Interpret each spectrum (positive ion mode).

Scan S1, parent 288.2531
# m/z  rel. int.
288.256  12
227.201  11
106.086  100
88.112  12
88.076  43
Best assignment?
[M+H]+ of C16H33NO3: Lauryl diethanolamide, CCCCCCCCCCCC(=O)N(CCO)CCO, or an isomer much like it. Likely class: Fatty Acyls. Estimated probability 0.99. Retention time: 20.7 min. Energy setting: 30.
Ranked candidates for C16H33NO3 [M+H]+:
Lauryl diethanolamide, CCCCCCCCCCCC(=O)N(CCO)CCO: 16%
other: 84%
Fragment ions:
88.076 C4H10NO+
88.112 C5H14N+
106.086 C4H12NO2+
227.201 C14H27O2+
288.256 C16H34NO3+ precursor

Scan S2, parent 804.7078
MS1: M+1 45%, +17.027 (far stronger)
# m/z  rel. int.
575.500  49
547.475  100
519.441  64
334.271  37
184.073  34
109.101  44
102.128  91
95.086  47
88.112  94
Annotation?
Formula only (level 4): ion C50H94NO6+; adduct uncertain. Retention time: 20.6 min. Energy setting: 30.
Fragment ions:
88.112 C5H14N+
95.086 C7H11+
102.128 C6H16N+
109.101 C8H13+
184.073 C9H12O4+•
519.441 C33H59O4+

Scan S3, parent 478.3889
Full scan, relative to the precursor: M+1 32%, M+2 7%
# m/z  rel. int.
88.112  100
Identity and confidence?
Composition C29H52NO4+; not identified further. Likely class: Steroids and steroid derivatives. Estimated probability 0.93. Retention time: 20.6 min. Energy setting: 30.
Fragment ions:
88.112 C5H14N+

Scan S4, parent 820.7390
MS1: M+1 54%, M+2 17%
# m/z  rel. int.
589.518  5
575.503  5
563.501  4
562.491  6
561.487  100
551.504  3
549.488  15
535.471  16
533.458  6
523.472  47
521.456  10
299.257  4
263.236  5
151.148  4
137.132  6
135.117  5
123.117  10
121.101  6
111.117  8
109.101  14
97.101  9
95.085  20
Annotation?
triacylglycerol; TG 48:2; C51H94O6; [M+NH4]+. Only the total of carbons and double bonds is known. Retention time: 20.6 min. Energy setting: 30.
Fragment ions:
95.085 C7H11+
97.101 C7H13+
109.101 C8H13+
111.117 C8H15+
121.101 C9H13+
123.117 C9H15+
135.117 C10H15+
137.132 C10H17+
263.236 C18H31O+
299.257 C18H35O3+
521.456 C33H61O4+
523.472 C33H63O4+
535.471 C34H63O4+
549.488 C35H65O4+
561.487 C36H65O4+
563.501 C36H67O4+
575.503 C37H67O4+
589.518 C38H69O4+

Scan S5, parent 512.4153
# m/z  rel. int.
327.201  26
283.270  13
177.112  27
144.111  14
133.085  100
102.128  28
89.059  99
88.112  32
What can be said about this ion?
Composition C26H58NO8+; not identified further. Estimated probability 0.99. Retention time: 20.6 min. Energy setting: 30.
Fragment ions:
89.059 C4H9O2+
133.085 C6H13O3+
177.112 C8H17O4+
327.201 C14H31O8+

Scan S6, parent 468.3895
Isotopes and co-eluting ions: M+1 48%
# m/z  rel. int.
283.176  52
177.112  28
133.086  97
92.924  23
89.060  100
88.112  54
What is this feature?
Composition C24H54NO7+; not identified further. Estimated probability 0.93. Retention time: 20.7 min. Energy setting: 30.

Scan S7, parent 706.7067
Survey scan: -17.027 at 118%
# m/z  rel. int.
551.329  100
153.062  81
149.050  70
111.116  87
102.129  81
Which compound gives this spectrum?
Not annotated. Retention time: 20.7 min. Energy setting: 30.

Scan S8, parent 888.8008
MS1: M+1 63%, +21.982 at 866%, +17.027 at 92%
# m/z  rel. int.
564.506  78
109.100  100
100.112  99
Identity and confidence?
Composition C56H106NO6+; not identified further. Estimated probability 0.93. Retention time: 20.6 min. Energy setting: 30.
Fragment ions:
109.100 C8H13+

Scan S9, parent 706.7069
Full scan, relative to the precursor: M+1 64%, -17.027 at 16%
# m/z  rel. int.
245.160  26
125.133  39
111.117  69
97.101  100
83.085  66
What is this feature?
Ion formula probably C46H92NO3+. Estimated probability 0.84. Retention time: 20.6 min. Energy setting: 30.
Fragment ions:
83.085 C6H11+
97.101 C7H13+
111.117 C8H15+
125.133 C9H17+

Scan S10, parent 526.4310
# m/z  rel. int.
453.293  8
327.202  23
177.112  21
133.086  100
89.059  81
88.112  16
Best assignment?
Ion C27H60NO8+, likely [M+NH4]+ of C27H56O8; structure open. Likely class: Organooxygen compounds. Estimated probability 0.97. Retention time: 20.7 min. Energy setting: 30.
Ranked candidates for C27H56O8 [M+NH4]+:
CCCCCCCCCCCCCOCCOCCOCCOCCOCCOCCOCCO: 19%
CCCCCCCCCCCC(C)OCCOCCOCCOCCOCCOCCOCCO (in silico): 10%
other: 71%
Fragment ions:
327.202 C14H31O8+

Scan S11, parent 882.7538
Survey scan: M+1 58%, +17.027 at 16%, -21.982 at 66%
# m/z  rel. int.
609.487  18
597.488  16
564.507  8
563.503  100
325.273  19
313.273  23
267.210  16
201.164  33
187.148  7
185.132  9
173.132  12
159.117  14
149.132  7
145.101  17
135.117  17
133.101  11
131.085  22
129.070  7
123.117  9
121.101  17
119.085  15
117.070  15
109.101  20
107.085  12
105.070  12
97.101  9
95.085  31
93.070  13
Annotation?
Lipid: TG 53:6 (C56H96O6, [M+NH4]+). Only the total of carbons and double bonds is known. Retention time: 20.7 min. Energy setting: 30.
Fragment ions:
93.070 C7H9+
95.085 C7H11+
97.101 C7H13+
105.070 C8H9+
107.085 C8H11+
109.101 C8H13+
117.070 C9H9+
119.085 C9H11+
121.101 C9H13+
123.117 C9H15+
129.070 C10H9+
131.085 C10H11+
133.101 C10H13+
135.117 C10H15+
145.101 C11H13+
149.132 C11H17+
159.117 C12H15+
173.132 C13H17+
185.132 C14H17+
187.148 C14H19+
201.164 C15H21+
267.210 C20H27+
313.273 C19H37O3+
325.273 C20H37O3+
563.503 C36H67O4+
597.488 C39H65O4+
609.487 C40H65O4+

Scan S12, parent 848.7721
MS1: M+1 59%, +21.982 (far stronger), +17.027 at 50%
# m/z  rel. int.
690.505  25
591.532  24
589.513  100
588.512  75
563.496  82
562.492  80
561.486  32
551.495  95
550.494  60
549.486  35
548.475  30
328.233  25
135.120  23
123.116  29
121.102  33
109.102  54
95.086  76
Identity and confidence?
[M+NH4]+ of TG 50:2, C53H98O6 (rule-based lipid annotation). Retention time: 20.6 min. Energy setting: 30.
Fragment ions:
95.086 C7H11+
109.102 C8H13+
121.102 C9H13+
123.116 C9H15+
549.486 C35H65O4+
561.486 C36H65O4+
588.512 C38H68O4+•
591.532 C38H71O4+

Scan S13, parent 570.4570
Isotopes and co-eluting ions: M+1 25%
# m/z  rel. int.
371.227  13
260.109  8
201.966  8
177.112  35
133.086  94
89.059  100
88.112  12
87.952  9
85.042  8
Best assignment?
Ion C29H64NO9+, likely [M+NH4]+ of C29H60O9; structure open. Estimated probability 0.94. Retention time: 20.6 min. Energy setting: 30.
Ranked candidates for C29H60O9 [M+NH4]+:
CCCCCCCCCCCC(C)OCCOCCOCCOCCOCCOCCOCCOCCO: 26%
CCCCCCCCCCCCCOCCOCCOCCOCCOCCOCCOCCOCCO: 14%
CCCCCCCCCCC(CC)OCCOCCOCCOCCOCCOCCOCCOCCO (in silico): 4%
CCCCCCC(CCCCCC)OCCOCCOCCOCCOCCOCCOCCOCCO (in silico): 3%
other: 53%
Fragment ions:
89.059 C4H9O2+
133.086 C6H13O3+
177.112 C8H17O4+
371.227 C16H35O9+

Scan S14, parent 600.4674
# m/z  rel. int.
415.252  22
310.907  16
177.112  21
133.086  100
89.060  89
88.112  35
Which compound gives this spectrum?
Composition C30H66NO10+; not identified further. Estimated probability 1.00. Retention time: 20.6 min. Energy setting: 30.
Fragment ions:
89.060 C4H9O2+
133.086 C6H13O3+
177.112 C8H17O4+
415.252 C18H39O10+

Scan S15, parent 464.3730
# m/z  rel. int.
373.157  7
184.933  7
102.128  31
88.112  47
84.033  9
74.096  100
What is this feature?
Composition C28H50NO4+; not identified further. Estimated probability 0.98. Retention time: 20.6 min. Energy setting: 30.
Fragment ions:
74.096 C4H12N+
88.112 C5H14N+
102.128 C6H16N+

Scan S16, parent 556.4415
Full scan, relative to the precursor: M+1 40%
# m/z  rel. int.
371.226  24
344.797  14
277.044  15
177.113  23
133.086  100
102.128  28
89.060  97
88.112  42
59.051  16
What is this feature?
Composition C28H62NO9+; not identified further. Likely class: Organooxygen compounds. Estimated probability 1.00. Retention time: 20.6 min. Energy setting: 30.
Fragment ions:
89.060 C4H9O2+
133.086 C6H13O3+
177.113 C8H17O4+

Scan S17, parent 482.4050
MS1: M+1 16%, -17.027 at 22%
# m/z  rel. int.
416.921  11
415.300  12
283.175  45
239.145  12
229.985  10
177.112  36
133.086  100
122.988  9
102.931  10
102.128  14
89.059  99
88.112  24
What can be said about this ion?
Composition C25H56NO7+; not identified further. Estimated probability 0.98. Retention time: 20.6 min. Energy setting: 30.
Fragment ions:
283.175 C12H27O7+

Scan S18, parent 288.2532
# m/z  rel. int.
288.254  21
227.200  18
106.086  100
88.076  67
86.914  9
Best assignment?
[M+H]+ of C16H33NO3: Lauryl diethanolamide, CCCCCCCCCCCC(=O)N(CCO)CCO, or an isomer much like it. Likely class: Fatty Acyls. Estimated probability 0.99. Retention time: 20.6 min. Energy setting: 30.
Ranked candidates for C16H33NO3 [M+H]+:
Lauryl diethanolamide, CCCCCCCCCCCC(=O)N(CCO)CCO: 16%
other: 84%
Fragment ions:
88.076 C4H10NO+
106.086 C4H12NO2+
227.200 C14H27O2+
288.254 C16H34NO3+ precursor

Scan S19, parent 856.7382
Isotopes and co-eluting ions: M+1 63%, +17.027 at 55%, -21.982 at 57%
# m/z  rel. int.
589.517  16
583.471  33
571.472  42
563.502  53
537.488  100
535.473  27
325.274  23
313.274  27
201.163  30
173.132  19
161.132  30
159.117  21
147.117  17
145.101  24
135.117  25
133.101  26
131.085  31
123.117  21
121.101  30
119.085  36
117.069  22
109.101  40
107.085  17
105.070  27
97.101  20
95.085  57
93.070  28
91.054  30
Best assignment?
triacylglycerol; TG 51:5; C54H94O6; [M+NH4]+. Only the total of carbons and double bonds is known. Retention time: 20.6 min. Energy setting: 30.
Fragment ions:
91.054 C7H7+
93.070 C7H9+
95.085 C7H11+
97.101 C7H13+
105.070 C8H9+
107.085 C8H11+
109.101 C8H13+
117.069 C9H9+
119.085 C9H11+
121.101 C9H13+
123.117 C9H15+
131.085 C10H11+
133.101 C10H13+
135.117 C10H15+
145.101 C11H13+
147.117 C11H15+
159.117 C12H15+
161.132 C12H17+
173.132 C13H17+
201.163 C15H21+
313.274 C19H37O3+
325.274 C20H37O3+
535.473 C34H63O4+
537.488 C34H65O4+
563.502 C36H67O4+
571.472 C37H63O4+
583.471 C38H63O4+
589.517 C38H69O4+

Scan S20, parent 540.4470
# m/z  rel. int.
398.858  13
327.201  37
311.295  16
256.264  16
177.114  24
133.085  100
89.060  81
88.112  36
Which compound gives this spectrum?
Composition C28H62NO8+; not identified further. Likely class: Organooxygen compounds. Estimated probability 0.98. Retention time: 20.7 min. Energy setting: 30.
Fragment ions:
327.201 C14H31O8+

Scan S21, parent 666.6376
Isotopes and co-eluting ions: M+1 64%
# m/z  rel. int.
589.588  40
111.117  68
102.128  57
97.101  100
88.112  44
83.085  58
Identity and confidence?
Composition C42H84NO4+; not identified further. Estimated probability 0.99. Retention time: 20.6 min. Energy setting: 30.
Fragment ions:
83.085 C6H11+
97.101 C7H13+
111.117 C8H15+

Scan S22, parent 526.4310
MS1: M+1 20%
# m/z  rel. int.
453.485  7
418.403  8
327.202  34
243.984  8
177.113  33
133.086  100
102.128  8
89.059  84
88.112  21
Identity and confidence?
Composition C27H60NO8+; not identified further. Estimated probability 0.99. Retention time: 20.6 min. Energy setting: 30.

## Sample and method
MS platform: Thermo Orbitrap ID-X Tribrid
Method: positive mode lipidomics, C18
Run type: pooled QC
Sample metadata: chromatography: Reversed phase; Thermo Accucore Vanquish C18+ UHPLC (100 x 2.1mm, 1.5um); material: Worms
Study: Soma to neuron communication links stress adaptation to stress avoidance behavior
